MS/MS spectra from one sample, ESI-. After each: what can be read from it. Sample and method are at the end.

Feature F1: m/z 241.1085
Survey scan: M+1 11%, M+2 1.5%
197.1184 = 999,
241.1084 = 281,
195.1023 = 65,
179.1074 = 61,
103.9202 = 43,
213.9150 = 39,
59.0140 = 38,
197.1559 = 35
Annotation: Main product ions: 197.1184 C11H17O3-, 195.1023 C11H15O3-, 179.1074 C11H15O2-. The ion is C12H17O5-. (p = 1.00). RT = 6.7 min CE 30.

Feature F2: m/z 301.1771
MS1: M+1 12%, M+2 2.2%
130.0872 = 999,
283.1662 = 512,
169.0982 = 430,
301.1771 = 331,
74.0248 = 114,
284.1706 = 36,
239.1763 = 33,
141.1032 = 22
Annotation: Ion C14H25N2O5-, likely [M-H]- of C14H26N2O5; structure open. Class: Carboxylic acids and derivatives. (p = 0.99). RT = 6.4 min CE 30.

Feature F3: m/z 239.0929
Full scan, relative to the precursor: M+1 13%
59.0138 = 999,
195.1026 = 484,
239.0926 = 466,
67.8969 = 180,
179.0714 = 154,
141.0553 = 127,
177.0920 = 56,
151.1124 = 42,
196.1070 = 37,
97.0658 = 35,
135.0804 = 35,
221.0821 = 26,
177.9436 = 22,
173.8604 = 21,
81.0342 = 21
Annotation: Fragment formulas: 195.1026 C11H15O3-, 179.0714 C10H11O3-, 141.0553 C7H9O3-, 59.0138 C2H3O2-. The ion is C12H15O5-. (p = 1.00). RT = 6.5 min CE 30.

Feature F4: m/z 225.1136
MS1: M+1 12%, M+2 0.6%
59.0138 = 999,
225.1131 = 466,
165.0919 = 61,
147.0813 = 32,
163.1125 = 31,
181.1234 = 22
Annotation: Main product ions: 165.0919 C10H13O2-, 59.0138 C2H3O2-. The ion is C12H17O4-. (p = 1.00). RT = 6.6 min CE 30.

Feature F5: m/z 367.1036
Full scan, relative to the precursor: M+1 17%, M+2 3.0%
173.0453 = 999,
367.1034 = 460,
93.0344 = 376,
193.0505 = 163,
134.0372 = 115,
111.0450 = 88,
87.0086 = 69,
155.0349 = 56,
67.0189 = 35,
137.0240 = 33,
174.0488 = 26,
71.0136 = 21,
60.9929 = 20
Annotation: Fragment formulas: 193.0505 C10H9O4-, 173.0453 C7H9O5-, 111.0450 C6H7O2-, 93.0344 C6H5O-. [M-H]- of 4-Feruloylquinic acid (C17H20O9); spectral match. COc1cc(C=CC(=O)OC2C(O)CC(O)(C(=O)O)CC2O)ccc1O Ambiguous: Methyl chlorogenate (COC(=O)C1(O)CC(O)C(O)C(OC(=O)C=Cc2ccc(O)c(O)c2)C1) fits too. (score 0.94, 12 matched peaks). RT = 6.6 min CE 30.

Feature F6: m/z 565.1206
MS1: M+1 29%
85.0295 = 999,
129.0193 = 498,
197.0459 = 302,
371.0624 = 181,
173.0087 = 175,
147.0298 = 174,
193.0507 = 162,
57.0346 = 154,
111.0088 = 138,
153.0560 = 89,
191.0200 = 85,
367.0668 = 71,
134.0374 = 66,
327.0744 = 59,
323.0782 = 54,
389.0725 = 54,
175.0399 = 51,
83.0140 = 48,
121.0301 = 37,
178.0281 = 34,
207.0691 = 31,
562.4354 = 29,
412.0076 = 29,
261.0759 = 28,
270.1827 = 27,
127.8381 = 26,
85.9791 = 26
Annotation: Peaks explained: 371.0624 C15H15O11-, 197.0459 C9H9O5-, 129.0193 C5H5O4-, 85.0295 C4H5O2-. Ion C25H25O15-, likely [M-H]- of C25H26O15; structure open. (p = 0.98). RT = 6.5 min CE 30.
Chance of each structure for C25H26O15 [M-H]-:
- COc1cc(C=CC(=O)OC(C(=O)O)C(O)C(O)C(OC(=O)c2cc(OC)c(O)c(OC)c2)C(=O)O)ccc1O (in silico), p=9%
- COc1cc(C=CC(=O)OC(C(O)C(=O)O)C(O)C(OC(=O)c2cc(OC)c(O)c(OC)c2)C(=O)O)ccc1O (in silico), p=4%
- COc1cc(C=CC(=O)OC(C(OC(=O)c2cc(OC)c(O)c(OC)c2)C(=O)O)C(O)C(O)C(=O)O)ccc1O (in silico), p=3%
- something else, p=84%

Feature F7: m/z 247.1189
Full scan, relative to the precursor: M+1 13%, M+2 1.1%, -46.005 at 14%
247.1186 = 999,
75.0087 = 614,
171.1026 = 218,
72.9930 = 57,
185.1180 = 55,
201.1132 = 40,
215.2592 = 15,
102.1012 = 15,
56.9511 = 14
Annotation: Fragments: 201.1132 C10H17O4-, 185.1180 C10H17O3-, 171.1026 C9H15O3-, 75.0087 C2H3O3-, 72.9930 C2HO3-. The ion is C11H19O6-. Class: Hydroxy acids and derivatives. (p = 1.00). RT = 6.6 min CE 30.

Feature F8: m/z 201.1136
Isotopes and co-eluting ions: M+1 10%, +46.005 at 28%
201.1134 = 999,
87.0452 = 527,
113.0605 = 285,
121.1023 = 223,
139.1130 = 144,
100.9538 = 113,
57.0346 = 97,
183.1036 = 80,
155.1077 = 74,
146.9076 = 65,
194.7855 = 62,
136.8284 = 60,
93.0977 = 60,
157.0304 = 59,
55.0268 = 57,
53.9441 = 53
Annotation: Fragment formulas: 121.1023 C9H13-, 113.0605 C6H9O2-, 87.0452 C4H7O2-. The ion is C10H17O4-. Class: Fatty Acyls. (p = 1.00). RT = 6.5 min CE 30.

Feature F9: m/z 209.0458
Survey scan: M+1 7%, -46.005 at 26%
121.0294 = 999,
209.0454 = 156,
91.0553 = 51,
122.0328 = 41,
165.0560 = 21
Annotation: Fragment formulas: 121.0294 C7H5O2-, 91.0553 C7H7-. The ion is C10H9O5-. (p = 1.00). RT = 6.7 min CE 30.

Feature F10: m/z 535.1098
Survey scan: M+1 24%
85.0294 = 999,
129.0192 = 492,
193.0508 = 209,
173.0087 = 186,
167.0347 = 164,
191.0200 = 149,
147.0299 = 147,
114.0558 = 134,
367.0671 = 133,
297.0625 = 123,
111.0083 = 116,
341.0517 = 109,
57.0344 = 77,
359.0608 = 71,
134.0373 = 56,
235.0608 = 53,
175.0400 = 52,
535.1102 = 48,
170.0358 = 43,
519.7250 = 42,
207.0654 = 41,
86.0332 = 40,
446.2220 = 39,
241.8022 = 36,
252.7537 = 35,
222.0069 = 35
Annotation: Peaks explained: 193.0508 C10H9O4-, 173.0087 C6H5O6-, 129.0192 C5H5O4-, 85.0294 C4H5O2-. Ion C24H23O14-, likely [M-H]- of C24H24O14; structure open. Class: Organooxygen compounds. (p = 0.97). RT = 6.7 min CE 30.
Chance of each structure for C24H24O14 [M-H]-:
- COc1cc(C=CC(=O)OC(C(=O)O)C(O)C(O)C(OC(=O)c2ccc(O)c(OC)c2)C(=O)O)ccc1O (in silico), p=6%
- COc1cc(C=CC(=O)OC(C(O)C(=O)O)C(O)C(OC(=O)c2ccc(O)c(OC)c2)C(=O)O)ccc1O (in silico), p=3%
- COc1cc(C=CC(=O)OC(C(=O)O)C(O)C(OC(=O)c2ccc(O)c(OC)c2)C(O)C(=O)O)ccc1O (in silico), p=3%
- something else, p=88%

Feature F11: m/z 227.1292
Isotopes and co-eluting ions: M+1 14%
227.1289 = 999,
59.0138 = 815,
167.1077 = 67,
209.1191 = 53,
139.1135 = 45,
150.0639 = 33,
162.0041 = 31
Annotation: Main product ions: 209.1191 C12H17O3-, 167.1077 C10H15O2-, 139.1135 C9H15O-, 59.0138 C2H3O2-. Ion C12H19O4-, likely [M-H]- of C12H20O4; structure open. (p = 0.97). RT = 6.7 min CE 30.
Chance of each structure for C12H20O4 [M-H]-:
- Crocusatin H, CC1=C(C(O)CC(=O)O)C(C)(C)CC(O)C1, p=11%
- 11-hydroxy-9,10-dihydrojasmonic acid, CC(O)CCCC1C(=O)CCC1CC(=O)O, p=9%
- 12-hydroxy-9,10-dihydrojasmonic acid, O=C(O)CC1CCC(=O)C1CCCCCO, p=6%
- something else, p=74%

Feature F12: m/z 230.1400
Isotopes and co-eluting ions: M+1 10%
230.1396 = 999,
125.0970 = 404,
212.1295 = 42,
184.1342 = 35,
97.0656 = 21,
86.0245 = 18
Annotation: Assigned ions: 212.1295 C11H18NO3-, 125.0970 C8H13O-. The ion is C11H20NO4-. (p = 1.00). RT = 6.4 min CE 30.

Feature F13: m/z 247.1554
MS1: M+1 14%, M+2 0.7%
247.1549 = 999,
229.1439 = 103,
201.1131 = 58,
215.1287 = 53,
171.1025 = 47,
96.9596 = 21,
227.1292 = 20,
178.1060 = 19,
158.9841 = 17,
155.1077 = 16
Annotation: Peaks explained: 229.1439 C12H21O4-, 215.1287 C11H19O4-, 201.1131 C10H17O4-. Ion C12H23O5-, likely [M-H]- of C12H24O5; structure open. (p = 0.98). RT = 6.7 min CE 30.
Chance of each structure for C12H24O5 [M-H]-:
- O=C(O)CCCCCCCC(O)C(O)CCO (in silico), p=12%
- CC(O)C(O)C(O)CCCCCCCC(=O)O (in silico), p=6%
- something else, p=82%

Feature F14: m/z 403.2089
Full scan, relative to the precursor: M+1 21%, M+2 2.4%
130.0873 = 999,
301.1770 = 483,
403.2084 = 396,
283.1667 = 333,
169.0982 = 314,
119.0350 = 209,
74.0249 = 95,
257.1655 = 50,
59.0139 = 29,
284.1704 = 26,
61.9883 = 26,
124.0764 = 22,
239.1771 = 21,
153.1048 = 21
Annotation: Peaks explained: 301.1770 C14H25N2O5-, 283.1667 C14H23N2O4-, 169.0982 C8H13N2O2-, 130.0873 C6H12NO2-, 119.0350 C4H7O4-, 74.0249 C2H4NO2-. The ion is C18H31N2O8-. Class: Carboxylic acids and derivatives. (p = 0.96). RT = 6.6 min CE 30.

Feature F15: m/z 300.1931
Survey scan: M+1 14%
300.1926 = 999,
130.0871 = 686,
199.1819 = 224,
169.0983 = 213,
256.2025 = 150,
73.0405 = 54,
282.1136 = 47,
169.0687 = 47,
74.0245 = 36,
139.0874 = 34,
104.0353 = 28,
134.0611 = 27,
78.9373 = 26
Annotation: Fragments: 256.2025 C13H26N3O2-, 199.1819 C11H23N2O-, 169.0983 C8H13N2O2-, 130.0871 C6H12NO2-. The ion is C14H26N3O4-. (p = 1.00). RT = 6.6 min CE 30.

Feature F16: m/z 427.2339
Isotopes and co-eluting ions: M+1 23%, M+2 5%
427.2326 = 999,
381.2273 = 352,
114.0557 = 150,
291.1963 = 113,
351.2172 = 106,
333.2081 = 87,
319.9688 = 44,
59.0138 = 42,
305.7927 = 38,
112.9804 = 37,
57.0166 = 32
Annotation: Peaks explained: 381.2273 C21H33O6-, 351.2172 C20H31O5-, 291.1963 C18H27O3-. The ion is C22H35O8-. (p = 1.00). RT = 6.5 min CE 30.

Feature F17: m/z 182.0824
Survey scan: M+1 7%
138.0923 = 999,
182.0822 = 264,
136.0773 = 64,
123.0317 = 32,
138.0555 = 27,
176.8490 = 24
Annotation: Fragment formulas: 138.0923 C8H12NO-, 136.0773 C8H10NO-. The ion is C9H12NO3-. (p = 0.98). RT = 6.4 min CE 30.

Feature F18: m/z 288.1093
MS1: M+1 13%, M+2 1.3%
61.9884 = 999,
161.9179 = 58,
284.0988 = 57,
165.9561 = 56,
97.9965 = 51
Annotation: The ion is C12H18NO7-. (p = 0.90). RT = 6.5 min CE 30.

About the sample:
MS platform: Thermo Scientific Q Exactive Plus
